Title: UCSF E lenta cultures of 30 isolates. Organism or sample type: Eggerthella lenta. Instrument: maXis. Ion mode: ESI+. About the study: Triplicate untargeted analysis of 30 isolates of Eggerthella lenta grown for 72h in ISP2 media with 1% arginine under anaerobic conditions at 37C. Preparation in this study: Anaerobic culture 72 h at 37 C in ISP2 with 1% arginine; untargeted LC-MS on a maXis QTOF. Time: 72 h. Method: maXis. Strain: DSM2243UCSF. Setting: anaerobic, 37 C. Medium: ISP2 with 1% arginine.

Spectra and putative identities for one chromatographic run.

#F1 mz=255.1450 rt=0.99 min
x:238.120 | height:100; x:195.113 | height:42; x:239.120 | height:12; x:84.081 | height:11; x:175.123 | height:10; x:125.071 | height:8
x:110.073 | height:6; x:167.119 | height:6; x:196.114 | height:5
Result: C11H19N4O3+; most likely C11H18N4O3 as [M+H]+. No structure assigned. (p = 0.74).
Peak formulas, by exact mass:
84.081 C5H10N+
125.071 C6H9N2O+
167.119 C9H15N2O+ (loss of C2H4N2O2)
195.113 C10H15N2O2+ (loss of CH4N2O)
238.120 C11H16N3O3+ (loss of NH3)
Candidates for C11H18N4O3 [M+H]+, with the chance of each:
NC(=O)NCCCC1NC(=O)C2CCCN2C1=O (in silico) 0.22
not listed 0.78

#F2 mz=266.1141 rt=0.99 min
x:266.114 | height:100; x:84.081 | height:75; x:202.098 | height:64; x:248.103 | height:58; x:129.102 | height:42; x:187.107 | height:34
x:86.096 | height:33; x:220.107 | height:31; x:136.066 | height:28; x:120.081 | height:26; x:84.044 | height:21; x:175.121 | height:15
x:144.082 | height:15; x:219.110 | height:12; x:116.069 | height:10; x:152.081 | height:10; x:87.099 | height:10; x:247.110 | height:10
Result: Best ion formula, uncertain: C12H16N3O4+. (p = 0.60).
Peak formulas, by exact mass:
84.044 C4H6NO+
84.081 C5H10N+
86.096 C5H12N+
120.081 C8H10N+
129.102 C6H13N2O+
144.082 C10H10N+
202.098 C11H12N3O+ (loss of CH2O2 + H2O)
248.103 C12H14N3O3+ (loss of H2O)
266.114 precursor
Candidates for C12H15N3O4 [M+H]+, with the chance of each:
O=C(O)C(Cc1cnc[nH]1)NCc1ccc(CO)o1 0.19
not listed 0.81

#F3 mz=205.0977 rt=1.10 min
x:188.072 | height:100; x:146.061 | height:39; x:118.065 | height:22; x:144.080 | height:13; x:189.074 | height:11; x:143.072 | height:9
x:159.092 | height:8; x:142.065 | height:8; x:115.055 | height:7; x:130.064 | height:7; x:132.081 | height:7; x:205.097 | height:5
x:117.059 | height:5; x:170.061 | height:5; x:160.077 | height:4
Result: Putatively Tryptophan (C11H12N2O2, [M+H]+): NC(Cc1c[nH]c2ccccc12)C(=O)O The isomer O=C(O)CNCc1c[nH]c2ccccc12 fits about as well.
Peak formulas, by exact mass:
115.055 C9H7+ (loss of C2H6N2O2)
118.065 C8H8N+ (loss of C3H5NO2)
132.081 C9H10N+ (loss of C2H3NO2)
142.065 C10H8N+ (loss of CH5NO2)
146.061 C9H8NO+ (loss of C2H5NO)
159.092 C10H11N2+ (loss of CH2O2)
170.061 C11H8NO+ (loss of H2O + NH3)
188.072 C11H10NO2+ (loss of NH3)
205.097 precursor

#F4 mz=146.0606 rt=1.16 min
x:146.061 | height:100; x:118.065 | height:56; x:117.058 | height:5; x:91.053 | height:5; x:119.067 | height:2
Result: Composition C9H8NO+; not identified further. Possibly formed in the source. (p = 0.98).
Peak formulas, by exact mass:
118.065 C8H8N+ (loss of CO)
146.061 precursor

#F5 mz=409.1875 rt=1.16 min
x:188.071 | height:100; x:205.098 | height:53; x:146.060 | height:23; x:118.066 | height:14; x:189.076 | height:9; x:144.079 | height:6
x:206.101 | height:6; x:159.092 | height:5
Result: Composition C22H25N4O4+; not identified further. Class: Indoles and derivatives. (p = 0.99).
Peak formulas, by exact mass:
118.066 C8H8N+
146.060 C9H8NO+
159.092 C10H11N2+
188.071 C11H10NO2+
205.098 C11H13N2O2+

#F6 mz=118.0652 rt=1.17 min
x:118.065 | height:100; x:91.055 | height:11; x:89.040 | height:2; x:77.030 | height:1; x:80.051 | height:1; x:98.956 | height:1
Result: Composition C8H8N+; not identified further. (p = 1.00).
Peak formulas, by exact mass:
80.051 C5H6N+ (loss of C3H2)
89.040 C7H5+ (loss of CH3N)
91.055 C7H7+ (loss of HCN)
118.065 precursor

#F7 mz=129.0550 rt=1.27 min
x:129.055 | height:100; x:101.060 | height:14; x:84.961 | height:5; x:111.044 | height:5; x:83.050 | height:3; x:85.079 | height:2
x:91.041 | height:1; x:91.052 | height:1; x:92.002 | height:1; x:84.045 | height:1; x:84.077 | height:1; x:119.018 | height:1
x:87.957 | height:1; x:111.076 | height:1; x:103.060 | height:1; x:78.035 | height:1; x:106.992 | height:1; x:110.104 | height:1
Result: Composition C6H9O3+; not identified further. (p = 1.00).
Peak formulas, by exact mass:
83.050 C5H7O+ (loss of CH2O2)
101.060 C5H9O2+ (loss of CO)
111.044 C6H7O2+ (loss of H2O)
129.055 precursor

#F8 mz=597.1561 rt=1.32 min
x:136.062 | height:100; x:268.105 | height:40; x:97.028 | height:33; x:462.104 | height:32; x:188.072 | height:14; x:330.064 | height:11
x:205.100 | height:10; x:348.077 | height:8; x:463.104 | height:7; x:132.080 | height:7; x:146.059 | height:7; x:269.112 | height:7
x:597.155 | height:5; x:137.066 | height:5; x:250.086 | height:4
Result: C20H26N10O10P+; most likely C20H25N10O10P as [M+H]+. No structure assigned. Class: Purine nucleotides. (p = 0.96).
Peak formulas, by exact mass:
97.028 C5H5O2+
132.080 C9H10N+
136.062 C5H6N5+
188.072 C11H10NO2+
205.100 C9H18O3P+
597.155 precursor
Candidates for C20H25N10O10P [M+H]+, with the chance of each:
Nc1ncnc2c1ncn2C1OC(COP(=O)(O)OC2C(CO)OC(n3cnc4c(N)ncnc43)C2O)C(O)C1O 0.46
Nc1ncnc2c1ncn2C1OC(COP(=O)(O)OC2C(O)C(CO)OC2n2cnc3c(N)ncnc32)C(O)C1O 0.18
Nc1ncnc2c1ncn2C1OC(COP(=O)(O)OCC2OC(n3cnc4c(N)ncnc43)C(O)C2O)C(O)C1O 0.03
Nc1ncnc2c1ncn2C1OC(CO)C(OP(=O)(O)OC2C(CO)OC(n3cnc4c(N)ncnc43)C2O)C1O 0.03
not listed 0.30
